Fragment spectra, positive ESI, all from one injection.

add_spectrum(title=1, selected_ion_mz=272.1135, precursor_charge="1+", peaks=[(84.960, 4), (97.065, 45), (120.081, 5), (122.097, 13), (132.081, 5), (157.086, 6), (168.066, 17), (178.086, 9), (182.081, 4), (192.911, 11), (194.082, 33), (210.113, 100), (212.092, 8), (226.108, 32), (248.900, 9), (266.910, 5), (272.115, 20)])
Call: Likely formula C12H17NO6 ([M+H]+, ion C12H18NO6+). Estimated probability 0.91. Observed at 308 s.
Peak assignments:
97.065 = C6H9O+
120.081 = C8H10N+
122.097 = C8H12N+
132.081 = C9H10N+
157.086 = C8H13O3+
168.066 = C8H10NO3+
178.086 = C10H12NO2+ (loss of C2H6O4)
182.081 = C9H12NO3+ (loss of C3H6O3)
194.082 = C10H12NO3+ (loss of C2H6O3)
210.113 = C11H16NO3+ (loss of CH2O3)
212.092 = C10H14NO4+ (loss of C2H4O2)
226.108 = C11H16NO4+ (loss of CH2O2)
272.115 = C12H18NO6+ precursor

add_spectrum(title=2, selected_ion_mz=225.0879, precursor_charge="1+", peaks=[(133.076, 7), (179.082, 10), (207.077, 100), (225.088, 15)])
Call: Likely formula C10H12N2O4 ([M+H]+, ion C10H13N2O4+). Estimated probability 0.98. Observed at 307 s.
Chance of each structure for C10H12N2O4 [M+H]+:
3-[5-(2-carboxyethyl)pyrazin-2-yl]propanoic acid, O=C(O)CCc1cnc(CCC(=O)O)cn1 0.28
none of these 0.72
Peak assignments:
133.076 = C8H9N2+ (loss of C2H4O4)
179.082 = C9H11N2O2+ (loss of CH2O2)
207.077 = C10H11N2O3+ (loss of H2O)
225.088 = C10H13N2O4+ precursor

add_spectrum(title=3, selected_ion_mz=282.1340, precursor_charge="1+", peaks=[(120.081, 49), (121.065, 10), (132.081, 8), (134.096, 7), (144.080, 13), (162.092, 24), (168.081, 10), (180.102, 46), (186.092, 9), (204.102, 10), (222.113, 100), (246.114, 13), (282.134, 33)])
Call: The ion is C14H20NO5+. Estimated probability 0.99. Observed at 304 s.
Peak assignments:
120.081 = C8H10N+
121.065 = C8H9O+
132.081 = C9H10N+
134.096 = C9H12N+
144.080 = C10H10N+
162.092 = C10H12NO+
168.081 = C12H10N+
180.102 = C10H14NO2+
186.092 = C12H12NO+ (loss of C2H8O4)
204.102 = C12H14NO2+ (loss of C2H6O3)
222.113 = C12H16NO3+ (loss of C2H4O2)
246.114 = C14H16NO3+ (loss of 2 H2O)
282.134 = C14H20NO5+ precursor

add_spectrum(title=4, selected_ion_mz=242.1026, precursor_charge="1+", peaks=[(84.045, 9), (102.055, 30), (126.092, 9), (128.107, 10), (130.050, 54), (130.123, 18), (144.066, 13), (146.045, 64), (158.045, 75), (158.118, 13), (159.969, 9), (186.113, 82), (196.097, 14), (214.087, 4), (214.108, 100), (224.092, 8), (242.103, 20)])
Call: The ion is C11H16NO5+. Class: Carboxylic acids and derivatives. Estimated probability 0.99. Observed at 300 s.
Peak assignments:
84.045 = C4H6NO+
102.055 = C4H8NO2+
126.092 = C7H12NO+
128.107 = C7H14NO+
130.050 = C5H8NO3+
144.066 = C6H10NO3+ (loss of C5H6O2)
146.045 = C5H8NO4+ (loss of C6H8O)
158.045 = C6H8NO4+ (loss of C5H8O)
158.118 = C8H16NO2+ (loss of C3O3)
186.113 = C9H16NO3+ (loss of C2O2)
196.097 = C10H14NO3+ (loss of CH2O2)
214.108 = C10H16NO4+ (loss of CO)
224.092 = C11H14NO4+ (loss of H2O)
242.103 = C11H16NO5+ precursor

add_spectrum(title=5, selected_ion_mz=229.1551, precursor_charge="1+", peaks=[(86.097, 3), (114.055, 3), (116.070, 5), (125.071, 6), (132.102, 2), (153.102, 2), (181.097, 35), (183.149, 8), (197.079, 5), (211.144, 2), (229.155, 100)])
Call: Likely formula C11H20N2O3 ([M+H]+, ion C11H21N2O3+). Class: Carboxylic acids and derivatives. Estimated probability 0.93. Observed at 317 s.
Peak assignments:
86.097 = C5H12N+
114.055 = C5H8NO2+
116.070 = C5H10NO2+
125.071 = C6H9N2O+
132.102 = C6H14NO2+ (loss of C5H7NO)
153.102 = C8H13N2O+ (loss of C3H8O2)
181.097 = C9H13N2O2+ (loss of C2H8O)
183.149 = C10H19N2O+ (loss of CH2O2)
211.144 = C11H19N2O2+ (loss of H2O)
229.155 = C11H21N2O3+ precursor

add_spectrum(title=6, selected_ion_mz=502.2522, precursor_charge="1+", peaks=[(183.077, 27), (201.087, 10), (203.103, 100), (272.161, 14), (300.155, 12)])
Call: Likely formula C21H35N5O9 ([M+H]+, ion C21H36N5O9+). Estimated probability 0.97. Observed at 307 s.
Peak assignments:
183.077 = C8H11N2O3+
201.087 = C8H13N2O4+
203.103 = C8H15N2O4+
272.161 = C12H22N3O4+
300.155 = C13H22N3O5+

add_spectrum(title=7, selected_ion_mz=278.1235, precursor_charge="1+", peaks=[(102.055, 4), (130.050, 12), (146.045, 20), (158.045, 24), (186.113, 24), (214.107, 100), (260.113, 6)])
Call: Likely formula C11H19NO7 ([M+H]+, ion C11H20NO7+). Class: Carboxylic acids and derivatives. Estimated probability 1.00. Observed at 301 s.
Chance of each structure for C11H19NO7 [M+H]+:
CC(C)CC(NC(C(=O)O)C(O)CC(=O)O)C(=O)O (in silico) 0.13
CC(C)CC(NC(CC(O)C(=O)O)C(=O)O)C(=O)O (in silico) 0.06
none of these 0.81
Peak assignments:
102.055 = C4H8NO2+
130.050 = C5H8NO3+
146.045 = C5H8NO4+
158.045 = C6H8NO4+
186.113 = C9H16NO3+ (loss of C2H4O4)
214.107 = C10H16NO4+ (loss of CH2O2 + H2O)
260.113 = C11H18NO6+ (loss of H2O)

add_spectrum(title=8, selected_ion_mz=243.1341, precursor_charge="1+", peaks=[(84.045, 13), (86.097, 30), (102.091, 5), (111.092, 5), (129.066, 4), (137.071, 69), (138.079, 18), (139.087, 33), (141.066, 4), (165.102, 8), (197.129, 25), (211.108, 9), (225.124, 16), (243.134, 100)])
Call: Likely formula C11H18N2O4 ([M+H]+, ion C11H19N2O4+). Estimated probability 0.85. Observed at 318 s.
Peak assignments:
84.045 = C4H6NO+
86.097 = C5H12N+
102.091 = C5H12NO+
111.092 = C6H11N2+
129.066 = C5H9N2O2+
137.071 = C7H9N2O+
138.079 = C7H10N2O+•
139.087 = C7H11N2O+
141.066 = C6H9N2O2+
165.102 = C9H13N2O+ (loss of C2H6O3)
197.129 = C10H17N2O2+ (loss of CH2O2)
211.108 = C10H15N2O3+ (loss of CH4O)
225.124 = C11H17N2O3+ (loss of H2O)
243.134 = C11H19N2O4+ precursor

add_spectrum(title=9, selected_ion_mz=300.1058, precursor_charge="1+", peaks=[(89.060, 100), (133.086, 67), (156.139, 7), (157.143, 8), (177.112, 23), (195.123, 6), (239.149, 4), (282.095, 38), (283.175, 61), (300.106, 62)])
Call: Likely formula C11H19NO7 ([M+Na]+, ion C11H19NNaO7+). Class: Carboxylic acids and derivatives. Another ion of the same compound would help confirm this. Estimated probability 0.91. Observed at 310 s.
Peak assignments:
89.060 = C4H9O2+
133.086 = C6H13O3+
177.112 = C8H17O4+
195.123 = C8H19O5+
282.095 = C11H17NNaO6+ (loss of H2O)
300.106 = C11H19NNaO7+ precursor

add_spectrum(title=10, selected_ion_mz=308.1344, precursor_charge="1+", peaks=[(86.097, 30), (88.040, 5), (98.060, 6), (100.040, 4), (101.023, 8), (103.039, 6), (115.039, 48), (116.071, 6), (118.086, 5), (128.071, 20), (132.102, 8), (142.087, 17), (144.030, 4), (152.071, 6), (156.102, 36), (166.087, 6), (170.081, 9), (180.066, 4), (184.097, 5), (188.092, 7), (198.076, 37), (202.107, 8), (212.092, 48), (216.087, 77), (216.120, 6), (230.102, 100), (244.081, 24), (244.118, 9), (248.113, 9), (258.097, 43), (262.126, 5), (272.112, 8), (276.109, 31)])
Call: Best ion formula, uncertain: C12H22NO8+. Estimated probability 0.63. Observed at 303 s.
Peak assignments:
86.097 = C5H12N+
88.040 = C3H6NO2+
98.060 = C5H8NO+
100.040 = C4H6NO2+
101.023 = C4H5O3+
103.039 = C4H7O3+
115.039 = C5H7O3+
116.071 = C5H10NO2+
118.086 = C5H12NO2+
128.071 = C6H10NO2+
132.102 = C6H14NO2+
142.087 = C7H12NO2+
144.030 = C5H6NO4+
152.071 = C8H10NO2+
156.102 = C8H14NO2+
166.087 = C9H12NO2+
170.081 = C8H12NO3+
180.066 = C9H10NO3+
184.097 = C9H14NO3+
188.092 = C8H14NO4+
198.076 = C9H12NO4+
202.107 = C9H16NO4+
212.092 = C10H14NO4+ (loss of C2H8O4)
216.087 = C9H14NO5+ (loss of C3H8O3)
230.102 = C10H16NO5+ (loss of C2H6O3)
244.081 = C10H14NO6+ (loss of C2H8O2)
244.118 = C11H18NO5+ (loss of CH2O2 + H2O)
248.113 = C10H18NO6+ (loss of C2H4O2)
258.097 = C11H16NO6+ (loss of CH6O2)
272.112 = C12H18NO6+ (loss of 2 H2O)
276.109 = C11H18NO7+ (loss of CH4O)

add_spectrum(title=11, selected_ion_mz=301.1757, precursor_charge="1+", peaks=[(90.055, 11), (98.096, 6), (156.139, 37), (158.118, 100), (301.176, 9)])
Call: Likely formula C14H24N2O5 ([M+H]+, ion C14H25N2O5+). Class: Carboxylic acids and derivatives. Estimated probability 0.98. Observed at 314 s.
Peak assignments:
90.055 = C3H8NO2+
98.096 = C6H12N+
156.139 = C9H18NO+
158.118 = C8H16NO2+
301.176 = C14H25N2O5+ precursor

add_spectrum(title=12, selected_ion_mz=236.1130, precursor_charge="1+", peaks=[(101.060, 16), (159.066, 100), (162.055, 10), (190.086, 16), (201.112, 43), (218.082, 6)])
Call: Likely formula C9H14O6 ([M+NH4]+, ion C9H18NO6+). Estimated probability 0.94. Observed at 306 s.
Chance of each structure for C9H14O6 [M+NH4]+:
triacetin, CC(=O)OCC(COC(C)=O)OC(C)=O 0.23
1,1-diacetyloxypropan-2-yl acetate, CC(=O)OC(C)C(OC(C)=O)OC(C)=O 0.09
6-(acetyloxymethoxy)-6-oxohexanoic acid, CC(=O)OCOC(=O)CCCCC(=O)O 0.09
3,3-diacetyloxypropyl acetate, CC(=O)OCCC(OC(C)=O)OC(C)=O 0.05
none of these 0.54
Peak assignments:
101.060 = C5H9O2+
159.066 = C7H11O4+ (loss of C2H7NO2)

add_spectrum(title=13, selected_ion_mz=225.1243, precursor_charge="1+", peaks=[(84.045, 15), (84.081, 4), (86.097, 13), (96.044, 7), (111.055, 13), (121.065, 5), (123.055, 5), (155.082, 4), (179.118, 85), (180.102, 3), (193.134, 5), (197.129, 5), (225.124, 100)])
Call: The ion is C11H17N2O3+. Class: Carboxylic acids and derivatives. Estimated probability 1.00. Co-elutes with scan 8, which gives this ion as a fragment: possibly formed in the source. Observed at 316 s.
Peak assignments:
84.045 = C4H6NO+
84.081 = C5H10N+
86.097 = C5H12N+
96.044 = C5H6NO+
111.055 = C5H7N2O+
121.065 = C8H9O+
123.055 = C6H7N2O+
155.082 = C7H11N2O2+ (loss of C4H6O)
179.118 = C10H15N2O+ (loss of CH2O2)
180.102 = C10H14NO2+ (loss of CH3NO)
197.129 = C10H17N2O2+ (loss of CO)
225.124 = C11H17N2O3+ precursor

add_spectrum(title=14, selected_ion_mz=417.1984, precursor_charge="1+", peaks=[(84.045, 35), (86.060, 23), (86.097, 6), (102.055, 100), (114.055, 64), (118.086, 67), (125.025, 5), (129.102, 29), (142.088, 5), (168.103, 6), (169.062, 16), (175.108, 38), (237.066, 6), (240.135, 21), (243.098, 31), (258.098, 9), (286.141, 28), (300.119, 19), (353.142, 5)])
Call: Likely formula C17H28N4O8 ([M+H]+, ion C17H29N4O8+). Class: Polypeptides. Estimated probability 1.00. Observed at 314 s.
Chance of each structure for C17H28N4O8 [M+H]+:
CC(=O)NC(C)C(=O)NC(CCC(=O)O)C(=O)NCC(=O)NC(C(=O)O)C(C)C (in silico) 0.19
none of these 0.81
Peak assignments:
84.045 = C4H6NO+
86.060 = C4H8NO+
86.097 = C5H12N+
102.055 = C4H8NO2+
114.055 = C5H8NO2+
118.086 = C5H12NO2+
129.102 = C6H13N2O+
168.103 = C9H14NO2+
169.062 = C7H9N2O3+
175.108 = C7H15N2O3+
240.135 = C11H18N3O3+
243.098 = C10H15N2O5+
258.098 = C11H16NO6+
286.141 = C12H20N3O5+
300.119 = C12H18N3O6+

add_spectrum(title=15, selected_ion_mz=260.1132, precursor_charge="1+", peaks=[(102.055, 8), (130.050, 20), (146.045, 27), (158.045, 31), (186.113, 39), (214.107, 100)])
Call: The ion is C11H18NO6+. Class: Carboxylic acids and derivatives. Estimated probability 1.00. Observed at 301 s.
Peak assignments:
102.055 = C4H8NO2+
130.050 = C5H8NO3+
146.045 = C5H8NO4+
158.045 = C6H8NO4+
186.113 = C9H16NO3+ (loss of C2H2O3)
214.107 = C10H16NO4+ (loss of CH2O2)

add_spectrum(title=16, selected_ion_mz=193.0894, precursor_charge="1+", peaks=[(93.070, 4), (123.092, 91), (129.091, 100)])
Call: No annotation. Observed at 311 s.

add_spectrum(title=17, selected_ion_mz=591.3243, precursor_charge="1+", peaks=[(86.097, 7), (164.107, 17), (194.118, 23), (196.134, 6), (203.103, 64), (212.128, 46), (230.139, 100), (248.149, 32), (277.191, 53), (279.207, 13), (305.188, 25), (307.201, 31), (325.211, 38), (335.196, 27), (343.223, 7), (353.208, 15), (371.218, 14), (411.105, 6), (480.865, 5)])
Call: Not annotated. Observed at 311 s.

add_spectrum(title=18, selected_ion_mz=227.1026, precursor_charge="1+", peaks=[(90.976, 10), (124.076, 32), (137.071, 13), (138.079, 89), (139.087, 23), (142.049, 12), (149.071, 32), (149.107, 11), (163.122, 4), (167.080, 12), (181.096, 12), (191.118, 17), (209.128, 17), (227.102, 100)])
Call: Likely formula C10H14N2O4 ([M+H]+, ion C10H15N2O4+). Estimated probability 0.98. Observed at 302 s.
Peak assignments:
124.076 = C7H10NO+
137.071 = C7H9N2O+ (loss of C3H6O3)
138.079 = C7H10N2O+•
139.087 = C7H11N2O+ (loss of C3H4O3)
142.049 = C6H8NO3+ (loss of C4H7NO)
149.071 = C8H9N2O+ (loss of C2H6O3)
149.107 = C9H13N2+ (loss of CH2O4)
227.102 = C10H15N2O4+ precursor

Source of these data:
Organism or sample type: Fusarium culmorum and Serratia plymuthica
Instrument: Q-Exactive
Preparation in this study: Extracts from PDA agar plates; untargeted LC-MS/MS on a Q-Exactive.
Treatment: co-culture interaction zone
Medium: PDA agar
Title: Fusarium - Serratia Interaction
Keywords: Fusarium, Serratia, Microbial Interaction, Non-targted Metabolomics
